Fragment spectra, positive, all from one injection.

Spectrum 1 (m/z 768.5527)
146.9820 : 134 | 164.0080 : 89 | 184.0732 : 999 | 185.0767 : 78 | 341.3044 : 97 C21H41O3+ | 504.3452 : 94 C26H51NO6P+ | 577.5222 : 78 | 599.5024 : 126 C39H67O4+ | 603.5304 : 68 | 627.5390 : 275 | 628.5408 : 115 | 629.5446 : 101 | 723.4897 : 132 | 760.5811 : 112
Composition C43H79NO8P+; not identified further. Likely class: Glycerophospholipids. tR 7.6 min.

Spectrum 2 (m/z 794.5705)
146.9829 : 47 | 184.0739 : 333 | 341.3083 : 53 | 387.2875 : 57 | 504.3477 : 69 | 653.5502 : 999 C43H73O4+ | 654.5522 : 530 | 655.5591 : 150 | 723.4853 : 56 | 782.5558 : 52
Composition C45H81NO8P+; not identified further. Likely class: Glycerophospholipids. tR 7.5 min.

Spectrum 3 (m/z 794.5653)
184.0743 : 301 | 185.0765 : 49 | 267.2657 : 53 | 356.2928 : 58 | 387.2870 : 54 | 504.3445 : 67 C26H51NO6P+ | 577.5173 : 49 C37H69O4+ | 653.5511 : 999 C43H73O4+ | 654.5531 : 503 | 655.5548 : 98 | 792.5674 : 47
Composition C45H81NO8P+; not identified further. Likely class: Glycerophospholipids. tR 7.9 min.

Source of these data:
MS platform: maXis
This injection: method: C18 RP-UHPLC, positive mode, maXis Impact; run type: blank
Data set: GFOP - Food - Plate6 chocolate tea egg
MassIVE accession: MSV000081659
